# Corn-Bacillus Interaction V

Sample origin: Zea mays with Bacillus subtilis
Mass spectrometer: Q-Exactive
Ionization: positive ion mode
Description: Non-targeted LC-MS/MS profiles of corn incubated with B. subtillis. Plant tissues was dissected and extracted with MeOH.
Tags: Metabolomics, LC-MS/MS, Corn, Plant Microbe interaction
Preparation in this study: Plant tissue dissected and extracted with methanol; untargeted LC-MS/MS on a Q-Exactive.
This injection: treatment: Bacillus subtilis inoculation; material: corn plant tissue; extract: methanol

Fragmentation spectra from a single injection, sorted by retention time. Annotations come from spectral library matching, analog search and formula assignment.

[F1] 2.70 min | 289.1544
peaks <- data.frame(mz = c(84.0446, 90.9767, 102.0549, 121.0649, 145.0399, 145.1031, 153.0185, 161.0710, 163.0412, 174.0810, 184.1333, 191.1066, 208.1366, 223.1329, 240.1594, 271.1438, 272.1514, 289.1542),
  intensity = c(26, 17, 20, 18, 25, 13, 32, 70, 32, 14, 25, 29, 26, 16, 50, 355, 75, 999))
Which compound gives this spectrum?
Ion formula probably C16H21N2O3+.
Annotated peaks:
84.0446 C4H6NO+
102.0549 C4H8NO2+
121.0649 C8H9O+
145.0399 C8H5N2O+
161.0710 C9H9N2O+
184.1333 C10H18NO2+
191.1066 C12H15O2+ loss of C4H6N2O
223.1329 C13H19O3+ loss of C3H2N2
271.1438 C16H19N2O2+ loss of H2O
272.1514 C16H20N2O2+•
289.1542 C16H21N2O3+ precursor

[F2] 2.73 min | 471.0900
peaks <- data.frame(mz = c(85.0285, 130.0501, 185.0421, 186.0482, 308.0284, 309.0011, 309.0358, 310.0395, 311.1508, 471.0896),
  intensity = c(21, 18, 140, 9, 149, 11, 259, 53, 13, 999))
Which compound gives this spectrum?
Composition C21H20NaO11+; not identified further.
Annotated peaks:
85.0285 C4H5O2+
185.0421 C6H10NaO5+
308.0284 C15H9NaO6+•
309.0358 C15H10NaO6+
471.0896 C21H20NaO11+ precursor

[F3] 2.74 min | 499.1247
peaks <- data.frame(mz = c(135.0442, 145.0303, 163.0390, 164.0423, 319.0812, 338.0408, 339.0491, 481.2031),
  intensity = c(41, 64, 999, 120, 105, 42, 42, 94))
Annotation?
[M+H-H2O]+, C25H24O12, O=C(C=Cc1ccc(O)c(O)c1)OC1CC(O)(C(=O)O)CC(OC(=O)C=Cc2ccc(O)c(O)c2)C1O, Isochlorogenic acid A [level 2] Ambiguous: Cynarin (O=C(C=Cc1ccc(O)c(O)c1)OC1CC(OC(=O)C=Cc2ccc(O)c(O)c2)(C(=O)O)CC(O)C1O) fits too.
Annotated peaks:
135.0442 C8H7O2+
163.0390 C9H7O3+
319.0812 C16H15O7+

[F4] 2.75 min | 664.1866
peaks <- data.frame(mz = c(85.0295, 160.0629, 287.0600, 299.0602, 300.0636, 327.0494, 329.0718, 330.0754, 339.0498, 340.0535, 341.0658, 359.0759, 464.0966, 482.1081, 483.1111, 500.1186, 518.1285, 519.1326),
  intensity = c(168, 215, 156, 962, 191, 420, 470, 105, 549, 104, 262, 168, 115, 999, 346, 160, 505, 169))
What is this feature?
Ion C30H34NO16+, likely [M+H]+ of C30H33NO16; structure open.
Annotated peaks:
287.0600 C8H15O11+
299.0602 C9H15O11+
327.0494 C17H11O7+
329.0718 C10H17O12+
339.0498 C18H11O7+
341.0658 C18H13O7+
359.0759 C18H15O8+
464.0966 C21H20O12+•
482.1081 C24H20NO10+
500.1186 C24H22NO11+
518.1285 C24H24NO12+

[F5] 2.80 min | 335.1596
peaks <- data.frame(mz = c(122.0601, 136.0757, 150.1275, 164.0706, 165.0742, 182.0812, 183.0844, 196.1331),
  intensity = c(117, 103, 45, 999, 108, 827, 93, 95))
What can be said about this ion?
Composition C17H23N2O5+; not identified further.
Annotated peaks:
122.0601 C7H8NO+
136.0757 C8H10NO+
150.1275 C10H16N+
164.0706 C9H10NO2+
182.0812 C9H12NO3+
196.1331 C11H18NO2+
Chance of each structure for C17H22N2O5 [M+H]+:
CC(=O)c1c(C)[nH]c(C(=O)N2CC3COCCC3(C(=O)O)C2)c1C, p=0.34
not listed, p=0.66

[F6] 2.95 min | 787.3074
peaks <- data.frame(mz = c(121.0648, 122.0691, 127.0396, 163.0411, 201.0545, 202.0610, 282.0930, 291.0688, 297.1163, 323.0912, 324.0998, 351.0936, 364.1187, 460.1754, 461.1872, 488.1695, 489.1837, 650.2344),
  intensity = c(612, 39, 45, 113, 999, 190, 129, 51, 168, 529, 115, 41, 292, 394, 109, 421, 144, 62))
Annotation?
Ion C42H47N2O13+, likely [M+H]+ of C42H46N2O13; structure open.
Annotated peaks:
121.0648 C8H9O+
127.0396 C6H7O3+
201.0545 C12H9O3+
282.0930 C20H12NO+
291.0688 C6H15N2O11+
297.1163 C11H21O9+
364.1187 C21H18NO5+
460.1754 C27H26NO6+
461.1872 C30H25N2O3+
488.1695 C28H26NO7+

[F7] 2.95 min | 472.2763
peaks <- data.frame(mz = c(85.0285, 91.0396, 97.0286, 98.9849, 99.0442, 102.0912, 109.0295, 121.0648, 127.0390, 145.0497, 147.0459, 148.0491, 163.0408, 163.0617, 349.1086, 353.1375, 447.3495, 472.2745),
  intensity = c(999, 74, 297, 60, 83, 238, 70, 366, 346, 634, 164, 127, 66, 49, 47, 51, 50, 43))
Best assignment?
Composition C20H42NO11+; not identified further. Likely class: Fatty Acyls.
Annotated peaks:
85.0285 C4H5O2+
91.0396 C3H7O3+
97.0286 C5H5O2+
99.0442 C5H7O2+
121.0648 C8H9O+
127.0390 C6H7O3+
145.0497 C6H9O4+
472.2745 C20H42NO11+ precursor

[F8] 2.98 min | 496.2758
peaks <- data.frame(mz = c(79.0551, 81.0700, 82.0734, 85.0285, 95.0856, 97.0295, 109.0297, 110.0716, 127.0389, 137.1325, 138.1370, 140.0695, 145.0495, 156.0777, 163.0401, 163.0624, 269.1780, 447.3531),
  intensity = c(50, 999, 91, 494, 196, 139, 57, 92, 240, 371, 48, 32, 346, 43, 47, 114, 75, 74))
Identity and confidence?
Ion C22H42NO11+, likely [M+NH4]+ of C22H38O11; structure open.
Annotated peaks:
79.0551 C6H7+
81.0700 C6H9+
85.0285 C4H5O2+
95.0856 C7H11+
127.0389 C6H7O3+
137.1325 C10H17+
145.0495 C6H9O4+
163.0624 C9H9NO2+•
